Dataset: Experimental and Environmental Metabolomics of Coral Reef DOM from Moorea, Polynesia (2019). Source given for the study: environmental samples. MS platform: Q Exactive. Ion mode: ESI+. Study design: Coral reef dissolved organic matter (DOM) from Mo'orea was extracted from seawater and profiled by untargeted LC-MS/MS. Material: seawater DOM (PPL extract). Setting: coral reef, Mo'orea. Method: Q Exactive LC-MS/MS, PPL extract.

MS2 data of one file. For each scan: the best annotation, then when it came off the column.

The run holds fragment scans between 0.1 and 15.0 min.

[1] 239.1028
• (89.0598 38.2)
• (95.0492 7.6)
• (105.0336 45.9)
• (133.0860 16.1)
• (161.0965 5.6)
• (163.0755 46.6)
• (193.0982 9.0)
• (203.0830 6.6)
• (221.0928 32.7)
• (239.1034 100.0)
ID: Likely formula C11H14N2O4 ([M+H]+, ion C11H15N2O4+). (p = 0.77). Observed at 1.0 min.
Fragment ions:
  89.0598 C4H9O2+ loss of C7H6N2O2
  95.0492 C6H7O+ loss of C5H8N2O3
  105.0336 C7H5O+ loss of C4H10N2O3
  163.0755 C10H11O2+ loss of CH4N2O2
  193.0982 C10H13N2O2+ loss of CH2O2
  221.0928 C11H13N2O3+ loss of H2O
  239.1034 C11H15N2O4+ precursor

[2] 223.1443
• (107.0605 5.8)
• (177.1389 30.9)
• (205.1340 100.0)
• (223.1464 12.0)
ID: The ion is C12H19N2O2+. (p = 0.99). Observed at 5.0 min.
Fragment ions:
  107.0605 C6H7N2+ loss of C6H12O2
  177.1389 C11H17N2+ loss of CH2O2
  205.1340 C12H17N2O+ loss of H2O
  223.1464 C12H19N2O2+ precursor

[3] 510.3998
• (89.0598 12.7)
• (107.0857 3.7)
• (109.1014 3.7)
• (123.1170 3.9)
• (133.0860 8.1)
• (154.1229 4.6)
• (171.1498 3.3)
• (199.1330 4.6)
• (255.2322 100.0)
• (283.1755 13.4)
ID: Likely formula C26H52O8 ([M+NH4]+, ion C26H56NO8+). (p = 0.94). Observed at 11.1 min.
Fragment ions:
  89.0598 C4H9O2+
  133.0860 C6H13O3+
  154.1229 C9H16NO+
  199.1330 C11H19O3+
  255.2322 C16H31O2+
  283.1755 C12H27O7+

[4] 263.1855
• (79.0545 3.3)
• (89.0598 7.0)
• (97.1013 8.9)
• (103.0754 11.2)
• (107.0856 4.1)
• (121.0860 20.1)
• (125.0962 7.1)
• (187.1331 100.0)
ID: Likely formula C13H26O5 ([M+H]+, ion C13H27O5+). (p = 0.99). Observed at 6.4 min.
Fragment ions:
  89.0598 C4H9O2+ loss of C9H18O3
  97.1013 C7H13+ loss of C6H14O5
  103.0754 C5H11O2+ loss of C8H16O3
  107.0856 C8H11+ loss of C5H16O5
  125.0962 C8H13O+ loss of C5H14O4
  187.1331 C10H19O3+ loss of C3H8O2
Ranked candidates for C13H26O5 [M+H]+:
  17% COCCOCCOC(=O)CCCCCCCO (in silico)
  83% none of these

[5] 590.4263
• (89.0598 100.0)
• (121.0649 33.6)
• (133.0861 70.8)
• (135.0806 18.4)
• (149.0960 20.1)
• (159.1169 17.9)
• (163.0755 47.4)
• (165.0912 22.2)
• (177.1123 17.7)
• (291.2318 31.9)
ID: The ion is C31H60NO9+. (p = 1.00). Observed at 10.8 min.
Fragment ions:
  121.0649 C8H9O+
  135.0806 C9H11O+
  149.0960 C10H13O+
  159.1169 C12H15+
  163.0755 C10H11O2+
  165.0912 C10H13O2+
  291.2318 C19H31O2+

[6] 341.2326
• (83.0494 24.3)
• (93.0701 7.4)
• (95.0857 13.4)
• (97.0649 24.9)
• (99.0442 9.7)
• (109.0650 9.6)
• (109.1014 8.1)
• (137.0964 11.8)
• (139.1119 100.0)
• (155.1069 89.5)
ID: The ion is C19H33O5+. (p = 0.91). Observed at 9.0 min.
Fragment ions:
  83.0494 C5H7O+
  93.0701 C7H9+
  95.0857 C7H11+
  97.0649 C6H9O+
  99.0442 C5H7O2+
  109.0650 C7H9O+
  109.1014 C8H13+
  137.0964 C9H13O+
  139.1119 C9H15O+
  155.1069 C9H15O2+ loss of C10H18O3

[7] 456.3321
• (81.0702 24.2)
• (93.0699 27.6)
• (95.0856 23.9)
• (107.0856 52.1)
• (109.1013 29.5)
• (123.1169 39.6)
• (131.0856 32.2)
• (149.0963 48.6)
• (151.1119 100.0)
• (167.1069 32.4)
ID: Best ion formula, uncertain: C25H46NO6+. (p = 0.77). Observed at 10.7 min.
Fragment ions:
  81.0702 C6H9+
  93.0699 C7H9+
  95.0856 C7H11+
  107.0856 C8H11+
  109.1013 C8H13+
  123.1169 C9H15+
  131.0856 C10H11+
  149.0963 C10H13O+
  151.1119 C10H15O+
  167.1069 C10H15O2+

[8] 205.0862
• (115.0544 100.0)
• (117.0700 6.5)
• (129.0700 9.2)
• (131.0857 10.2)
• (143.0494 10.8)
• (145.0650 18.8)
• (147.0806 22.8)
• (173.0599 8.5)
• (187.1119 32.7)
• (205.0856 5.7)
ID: The ion is C12H13O3+. (p = 1.00). Observed at 8.7 min.
Fragment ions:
  115.0544 C9H7+ loss of C3H6O3
  117.0700 C9H9+ loss of C3H4O3
  129.0700 C10H9+ loss of C2H4O3
  131.0857 C10H11+ loss of C2H2O3
  143.0494 C10H7O+ loss of C2H6O2
  145.0650 C10H9O+ loss of C2H4O2
  147.0806 C10H11O+ loss of C2H2O2
  173.0599 C11H9O2+ loss of CH4O
  205.0856 C12H13O3+ precursor

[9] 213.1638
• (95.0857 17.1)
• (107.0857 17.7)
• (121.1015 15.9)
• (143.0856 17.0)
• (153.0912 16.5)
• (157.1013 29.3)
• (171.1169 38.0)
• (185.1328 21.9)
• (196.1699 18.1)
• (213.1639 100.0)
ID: The ion is C16H21+. (p = 1.00). Observed at 10.0 min.
Fragment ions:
  95.0857 C7H11+ loss of C9H10
  107.0857 C8H11+ loss of C8H10
  143.0856 C11H11+ loss of C5H10
  157.1013 C12H13+ loss of C4H8
  171.1169 C13H15+ loss of C3H6
  185.1328 C14H17+ loss of C2H4
  213.1639 C16H21+ precursor

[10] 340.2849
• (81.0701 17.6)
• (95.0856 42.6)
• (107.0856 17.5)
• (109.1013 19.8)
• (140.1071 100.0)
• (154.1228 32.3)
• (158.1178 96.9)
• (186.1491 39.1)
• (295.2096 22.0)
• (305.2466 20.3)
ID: The ion is C20H38NO3+. (p = 1.00). Observed at 10.6 min.
Fragment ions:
  81.0701 C6H9+
  95.0856 C7H11+
  107.0856 C8H11+
  109.1013 C8H13+
  140.1071 C8H14NO+
  154.1228 C9H16NO+ loss of C11H22O2
  158.1178 C8H16NO2+ loss of C12H22O
  186.1491 C10H20NO2+ loss of C10H18O

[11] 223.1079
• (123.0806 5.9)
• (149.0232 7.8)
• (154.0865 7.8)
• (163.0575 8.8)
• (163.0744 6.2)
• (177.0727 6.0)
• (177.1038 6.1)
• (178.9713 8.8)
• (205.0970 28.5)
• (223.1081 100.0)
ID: The ion is C11H15N2O3+. (p = 0.99). Observed at 1.1 min.
Fragment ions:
  123.0806 C8H11O+ loss of C3H4N2O2
  149.0232 C8H5O3+ loss of C3H10N2
  154.0865 C8H12NO2+ loss of C3H3NO
  205.0970 C11H13N2O2+ loss of H2O
  223.1081 C11H15N2O3+ precursor

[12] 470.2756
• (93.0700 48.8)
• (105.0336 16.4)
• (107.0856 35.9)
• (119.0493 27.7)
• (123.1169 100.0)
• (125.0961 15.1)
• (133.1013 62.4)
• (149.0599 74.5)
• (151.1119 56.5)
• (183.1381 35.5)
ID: Likely formula C24H36O8 ([M+NH4]+, ion C24H40NO8+). (p = 0.97). Observed at 9.9 min.
Fragment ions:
  93.0700 C7H9+
  105.0336 C7H5O+
  107.0856 C8H11+
  119.0493 C8H7O+
  123.1169 C9H15+
  125.0961 C8H13O+
  133.1013 C10H13+
  149.0599 C9H9O2+
  151.1119 C10H15O+
  183.1381 C11H19O2+

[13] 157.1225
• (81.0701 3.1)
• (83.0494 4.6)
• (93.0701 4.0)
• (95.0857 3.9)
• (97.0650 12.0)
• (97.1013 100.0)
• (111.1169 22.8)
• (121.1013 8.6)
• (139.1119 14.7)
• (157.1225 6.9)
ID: Likely formula C9H16O2 ([M+H]+, ion C9H17O2+). (p = 0.98). Observed at 9.8 min.
Fragment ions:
  83.0494 C5H7O+ loss of C4H10O
  93.0701 C7H9+ loss of C2H8O2
  97.0650 C6H9O+ loss of C3H8O
  97.1013 C7H13+ loss of C2H4O2
  111.1169 C8H15+ loss of CH2O2
  139.1119 C9H15O+ loss of H2O
  157.1225 C9H17O2+ precursor
Ranked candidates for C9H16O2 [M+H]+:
  15% 3-Methyl-4-octanolide, CCCCC1OC(=O)CC1C
  6% 4,4-dimethyl-5-propan-2-yloxolan-2-one, CC(C)C1OC(=O)CC1(C)C
  5% 4-butyl-4-methyloxolan-2-one, CCCCC1(C)COC(=O)C1
  74% none of these

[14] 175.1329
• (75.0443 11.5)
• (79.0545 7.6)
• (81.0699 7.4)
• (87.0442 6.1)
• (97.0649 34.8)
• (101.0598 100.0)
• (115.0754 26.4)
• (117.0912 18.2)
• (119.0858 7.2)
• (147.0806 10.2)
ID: Likely formula C9H18O3 ([M+H]+, ion C9H19O3+). (p = 0.90). Observed at 3.5 min.
Fragment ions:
  75.0443 C3H7O2+ loss of C6H12O
  79.0545 C6H7+ loss of C3H12O3
  81.0699 C6H9+ loss of C3H10O3
  87.0442 C4H7O2+ loss of C5H12O
  97.0649 C6H9O+ loss of C3H10O2
  101.0598 C5H9O2+ loss of C4H10O
  115.0754 C6H11O2+ loss of C3H8O
  117.0912 C6H13O2+ loss of C3H6O

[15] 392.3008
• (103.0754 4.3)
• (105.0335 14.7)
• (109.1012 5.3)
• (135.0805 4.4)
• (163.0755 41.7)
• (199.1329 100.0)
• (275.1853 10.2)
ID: Best ion formula, uncertain: C20H42NO6+. (p = 0.85). Observed at 10.4 min.
Fragment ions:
  103.0754 C5H11O2+
  105.0335 C7H5O+
  109.1012 C8H13+
  135.0805 C9H11O+
  163.0755 C10H11O2+
  199.1329 C11H19O3+ loss of C9H23NO3
  275.1853 C14H27O5+ loss of C6H15NO

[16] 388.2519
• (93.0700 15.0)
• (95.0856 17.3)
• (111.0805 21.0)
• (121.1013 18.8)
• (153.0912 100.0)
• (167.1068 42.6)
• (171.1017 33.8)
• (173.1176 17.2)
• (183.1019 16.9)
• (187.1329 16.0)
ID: C20H38NO4S+ fits the precursor and fragments; [M+H]+ of C20H37NO4S. Structure not assigned. Observed at 10.2 min.
Fragment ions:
  93.0700 C7H9+
  95.0856 C7H11+
  111.0805 C7H11O+
  153.0912 C9H13O2+
  167.1068 C10H15O2+
  171.1017 C9H15O3+
  173.1176 C9H17O3+
  183.1019 C10H15O3+
  187.1329 C10H19O3+

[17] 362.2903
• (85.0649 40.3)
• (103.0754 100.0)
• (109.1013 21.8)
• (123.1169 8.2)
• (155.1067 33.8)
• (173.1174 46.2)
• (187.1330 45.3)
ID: Likely formula C19H36O5 ([M+NH4]+, ion C19H40NO5+). (p = 0.84). Observed at 10.9 min.
Fragment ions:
  85.0649 C5H9O+
  103.0754 C5H11O2+
  109.1013 C8H13+
  123.1169 C9H15+
  155.1067 C9H15O2+
  173.1174 C9H17O3+ loss of C10H23NO2
  187.1330 C10H19O3+ loss of C9H21NO2

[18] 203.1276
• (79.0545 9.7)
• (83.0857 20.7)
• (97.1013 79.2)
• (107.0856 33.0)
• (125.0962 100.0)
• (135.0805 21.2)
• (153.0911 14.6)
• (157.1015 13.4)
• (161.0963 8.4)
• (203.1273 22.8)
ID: Level 3: related to the [M+H]+ ion of Azelaic acid, O=C(O)CCCCCCCC(=O)O, with +CH2 (+14.0157 Da). So [M+H]+ of C10H18O4. The scaffold is a hypothesis. Observed at 7.2 min.
Fragment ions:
  79.0545 C6H7+ loss of C4H12O4
  83.0857 C6H11+ loss of C4H8O4
  97.1013 C7H13+ loss of C3H6O4
  107.0856 C8H11+ loss of C2H8O4
  125.0962 C8H13O+ loss of C2H6O3
  135.0805 C9H11O+ loss of CH8O3
  153.0911 C9H13O2+ loss of CH6O2
  203.1273 C10H19O4+ precursor

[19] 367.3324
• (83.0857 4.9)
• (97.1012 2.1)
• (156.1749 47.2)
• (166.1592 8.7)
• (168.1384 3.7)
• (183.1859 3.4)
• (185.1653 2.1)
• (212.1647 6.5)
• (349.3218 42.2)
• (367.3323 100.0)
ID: The ion is C22H43N2O2+. (p = 0.99). Observed at 9.5 min.
Fragment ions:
  83.0857 C6H11+
  97.1012 C7H13+
  156.1749 C10H22N+
  166.1592 C11H20N+
  168.1384 C10H18NO+ loss of C12H25NO
  183.1859 C11H23N2+ loss of C11H20O2
  185.1653 C10H21N2O+ loss of C12H22O
  212.1647 C12H22NO2+ loss of C10H21N
  349.3218 C22H41N2O+ loss of H2O
  367.3323 C22H43N2O2+ precursor

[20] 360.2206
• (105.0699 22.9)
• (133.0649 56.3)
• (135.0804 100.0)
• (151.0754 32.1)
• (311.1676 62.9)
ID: Likely formula C18H30O4S ([M+NH4]+, ion C18H34NO4S+). (p = 0.84). Observed at 10.2 min.
Fragment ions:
  105.0699 C8H9+
  133.0649 C9H9O+
  135.0804 C9H11O+
  151.0754 C9H11O2+
  311.1676 C17H27O3S+ loss of CH7NO

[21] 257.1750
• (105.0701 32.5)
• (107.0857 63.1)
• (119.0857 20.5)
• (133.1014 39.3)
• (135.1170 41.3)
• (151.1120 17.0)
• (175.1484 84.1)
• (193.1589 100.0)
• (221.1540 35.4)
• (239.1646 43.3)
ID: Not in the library, but it fragments like Dodecanedioic acid (O=C(O)CCCCCCCCCCC(=O)O) offset by +26.0157 = +C2H2. Ion C14H25O4+, neutral C14H24O4. The link is tentative. Observed at 7.0 min.
Fragment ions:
  105.0701 C8H9+ loss of C6H16O4
  107.0857 C8H11+ loss of C6H14O4
  119.0857 C9H11+ loss of C5H14O4
  133.1014 C10H13+ loss of C4H12O4
  135.1170 C10H15+ loss of C4H10O4
  151.1120 C10H15O+ loss of C4H10O3
  175.1484 C13H19+ loss of CH6O4
  193.1589 C13H21O+ loss of CH2O2 + H2O
  221.1540 C14H21O2+ loss of 2 H2O
  239.1646 C14H23O3+ loss of H2O

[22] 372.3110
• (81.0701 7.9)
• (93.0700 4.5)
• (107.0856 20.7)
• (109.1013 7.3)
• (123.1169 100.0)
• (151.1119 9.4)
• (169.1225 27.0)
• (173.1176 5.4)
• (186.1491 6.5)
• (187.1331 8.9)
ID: The ion is C21H42NO4+. (p = 0.98). Observed at 10.8 min.
Fragment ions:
  81.0701 C6H9+
  93.0700 C7H9+
  107.0856 C8H11+
  109.1013 C8H13+
  123.1169 C9H15+
  151.1119 C10H15O+
  169.1225 C10H17O2+
  173.1176 C9H17O3+ loss of C12H25NO
  186.1491 C10H20NO2+ loss of C11H22O2
  187.1331 C10H19O3+ loss of C11H23NO

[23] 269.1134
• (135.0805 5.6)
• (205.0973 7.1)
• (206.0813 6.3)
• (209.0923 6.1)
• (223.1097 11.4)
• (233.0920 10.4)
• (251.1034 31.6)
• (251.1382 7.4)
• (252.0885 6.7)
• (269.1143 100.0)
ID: The ion is C12H17N2O5+. (p = 0.99). Observed at 1.0 min.
Fragment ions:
  135.0805 C9H11O+ loss of C3H6N2O4
  205.0973 C11H13N2O2+ loss of CH2O2 + H2O
  206.0813 C11H12NO3+ loss of CH5NO2
  209.0923 C10H13N2O3+ loss of C2H4O2
  233.0920 C12H13N2O3+ loss of 2 H2O
  251.1034 C12H15N2O4+ loss of H2O
  269.1143 C12H17N2O5+ precursor

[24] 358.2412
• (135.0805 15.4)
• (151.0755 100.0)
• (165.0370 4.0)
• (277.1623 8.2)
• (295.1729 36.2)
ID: Formula C19H35NO3S ([M+H]+), rings plus double bonds: 3. No structure assigned. Observed at 9.4 min.
Fragment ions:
  135.0805 C9H11O+
  151.0755 C9H11O2+
  165.0370 C9H9OS+ loss of C10H27NO2
  277.1623 C17H25OS+ loss of C2H11NO2
  295.1729 C17H27O2S+ loss of C2H9NO

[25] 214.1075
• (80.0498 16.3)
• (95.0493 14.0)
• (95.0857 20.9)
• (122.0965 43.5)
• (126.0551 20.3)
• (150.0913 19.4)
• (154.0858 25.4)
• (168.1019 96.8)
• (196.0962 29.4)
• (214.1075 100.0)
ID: Tentative: kainic acid (C10H15NO4, [M+H]+), C=C(C)C1CNC(C(=O)O)C1CC(=O)O, or a close isomer. Observed at 1.7 min.
Fragment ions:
  80.0498 C5H6N+ loss of C5H10O4
  95.0493 C6H7O+ loss of C4H9NO3
  95.0857 C7H11+ loss of C3H5NO4
  122.0965 C8H12N+ loss of C2H4O4
  126.0551 C6H8NO2+ loss of C4H8O2
  150.0913 C9H12NO+ loss of CH2O2 + H2O
  154.0858 C8H12NO2+ loss of C2H4O2
  168.1019 C9H14NO2+ loss of CH2O2
  196.0962 C10H14NO3+ loss of H2O
  214.1075 C10H16NO4+ precursor

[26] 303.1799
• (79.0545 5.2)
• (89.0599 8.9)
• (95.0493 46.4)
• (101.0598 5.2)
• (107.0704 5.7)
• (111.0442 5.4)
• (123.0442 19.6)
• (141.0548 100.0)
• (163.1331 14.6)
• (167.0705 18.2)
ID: The ion is C15H27O6+. (p = 0.97). Observed at 7.9 min.
Fragment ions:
  79.0545 C6H7+
  89.0599 C4H9O2+
  95.0493 C6H7O+
  101.0598 C5H9O2+
  107.0704 C4H11O3+ loss of C11H16O3
  111.0442 C6H7O2+ loss of C9H20O4
  123.0442 C7H7O2+ loss of C8H20O4
  141.0548 C7H9O3+ loss of C8H18O3
  163.1331 C8H19O3+ loss of C7H8O3

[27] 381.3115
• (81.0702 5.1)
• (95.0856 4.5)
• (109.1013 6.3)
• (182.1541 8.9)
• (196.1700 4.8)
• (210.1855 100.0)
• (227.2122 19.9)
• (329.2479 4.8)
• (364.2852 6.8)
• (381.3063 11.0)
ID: Best ion formula, uncertain: C22H41N2O3+. (p = 0.84). Observed at 9.2 min.
Fragment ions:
  81.0702 C6H9+
  95.0856 C7H11+
  109.1013 C8H13+
  182.1541 C11H20NO+ loss of C11H21NO2
  196.1700 C12H22NO+ loss of C10H19NO2
  210.1855 C13H24NO+ loss of C9H17NO2
  227.2122 C13H27N2O+ loss of C9H14O2
  364.2852 C22H38NO3+ loss of NH3

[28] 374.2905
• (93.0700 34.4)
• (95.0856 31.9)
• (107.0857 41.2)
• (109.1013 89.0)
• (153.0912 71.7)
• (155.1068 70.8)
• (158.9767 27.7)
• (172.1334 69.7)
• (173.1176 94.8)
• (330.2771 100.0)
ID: The ion is C20H40NO5+. (p = 0.99). Observed at 10.1 min.
Fragment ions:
  93.0700 C7H9+
  95.0856 C7H11+
  107.0857 C8H11+
  109.1013 C8H13+
  153.0912 C9H13O2+
  155.1068 C9H15O2+
  172.1334 C9H18NO2+
  173.1176 C9H17O3+

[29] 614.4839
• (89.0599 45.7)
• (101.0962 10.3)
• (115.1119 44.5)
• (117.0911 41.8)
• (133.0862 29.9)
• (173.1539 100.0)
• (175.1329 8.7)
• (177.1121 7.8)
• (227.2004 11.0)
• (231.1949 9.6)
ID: Likely formula C31H64O10 ([M+NH4]+, ion C31H68NO10+). (p = 0.94). Observed at 10.9 min.
Fragment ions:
  89.0599 C4H9O2+
  101.0962 C6H13O+
  115.1119 C7H15O+
  117.0911 C6H13O2+
  133.0862 C6H13O3+
  173.1539 C10H21O2+
  175.1329 C9H19O3+
  177.1121 C8H17O4+
  227.2004 C14H27O2+
  231.1949 C13H27O3+
Ranked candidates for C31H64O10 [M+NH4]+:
  43% CCCCOCC(C)OCC(C)OCC(C)OCC(C)OCC(C)OCC(C)OCC(C)OCC(C)OCC(C)O
  14% CCCCOC(C)COC(C)COC(C)COC(C)COC(C)COC(C)COC(C)COC(C)COC(C)CO
  43% none of these

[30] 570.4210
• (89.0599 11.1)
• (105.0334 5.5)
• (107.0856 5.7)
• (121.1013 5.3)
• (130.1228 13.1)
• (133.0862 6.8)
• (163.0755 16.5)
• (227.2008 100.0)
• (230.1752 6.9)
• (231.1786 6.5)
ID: Likely formula C28H56O10 ([M+NH4]+, ion C28H60NO10+). (p = 0.97). Observed at 10.7 min.
Fragment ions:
  89.0599 C4H9O2+
  105.0334 C7H5O+
  107.0856 C8H11+
  133.0862 C6H13O3+
  163.0755 C10H11O2+
  227.2008 C14H27O2+
  230.1752 C12H24NO3+
Ranked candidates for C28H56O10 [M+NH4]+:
  49% CCCCCCCCCCCC(=O)OCCOCCOCCOCCOCCOCCOCCOCCO
  51% none of these

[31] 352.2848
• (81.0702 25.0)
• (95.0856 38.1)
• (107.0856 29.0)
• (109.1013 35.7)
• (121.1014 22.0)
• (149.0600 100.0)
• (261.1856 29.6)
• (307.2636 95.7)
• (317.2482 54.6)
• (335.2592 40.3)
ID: The ion is C21H38NO3+. (p = 1.00). Observed at 10.1 min.
Fragment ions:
  81.0702 C6H9+
  95.0856 C7H11+
  107.0856 C8H11+
  109.1013 C8H13+
  149.0600 C9H9O2+
  307.2636 C20H35O2+ loss of CH3NO
  317.2482 C21H33O2+ loss of H2O + NH3
  335.2592 C21H35O3+ loss of NH3

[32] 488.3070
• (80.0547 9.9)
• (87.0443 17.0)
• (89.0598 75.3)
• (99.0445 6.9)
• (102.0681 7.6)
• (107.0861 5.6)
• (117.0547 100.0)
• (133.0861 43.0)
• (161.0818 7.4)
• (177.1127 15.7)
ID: Likely formula C21H42O11 ([M+NH4]+, ion C21H46NO11+). Likely class: Carboxylic acids and derivatives. (p = 0.94). Observed at 6.7 min.
Fragment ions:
  87.0443 C4H7O2+
  89.0598 C4H9O2+
  99.0445 C5H7O2+
  107.0861 C8H11+
  117.0547 C5H9O3+
  133.0861 C6H13O3+
  161.0818 C7H13O4+
  177.1127 C8H17O4+
Ranked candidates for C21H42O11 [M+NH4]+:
  40% CCOCCOCCOCCOCCOCCOCCOCCOCCOCC(=O)OC
  25% CCOC(=O)CCOCCOCCOCCOCCOCCOCCOCCOCCO
  35% none of these

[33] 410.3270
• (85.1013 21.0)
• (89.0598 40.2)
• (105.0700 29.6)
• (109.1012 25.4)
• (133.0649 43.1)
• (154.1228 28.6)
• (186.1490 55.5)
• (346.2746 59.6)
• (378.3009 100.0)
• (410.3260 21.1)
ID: The ion is C24H44NO4+. (p = 0.93). Observed at 10.8 min.
Fragment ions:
  85.1013 C6H13+
  105.0700 C8H9+
  109.1012 C8H13+
  133.0649 C9H9O+
  154.1228 C9H16NO+
  186.1490 C10H20NO2+
  346.2746 C22H36NO2+ loss of C2H8O2
  378.3009 C23H40NO3+ loss of CH4O
  410.3260 C24H44NO4+ precursor

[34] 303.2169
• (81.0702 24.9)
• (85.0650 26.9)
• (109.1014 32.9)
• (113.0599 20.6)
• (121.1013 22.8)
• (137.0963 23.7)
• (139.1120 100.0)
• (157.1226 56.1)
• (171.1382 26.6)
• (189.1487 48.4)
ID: Likely formula C16H30O5 ([M+H]+, ion C16H31O5+). (p = 0.90). Observed at 9.5 min.
Fragment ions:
  81.0702 C6H9+
  85.0650 C5H9O+
  109.1014 C8H13+ loss of C8H18O5
  113.0599 C6H9O2+ loss of C10H22O3
  137.0963 C9H13O+ loss of C7H18O4
  139.1120 C9H15O+ loss of C7H16O4
  157.1226 C9H17O2+ loss of C7H14O3
  171.1382 C10H19O2+ loss of C6H12O3
  189.1487 C10H21O3+ loss of C6H10O2
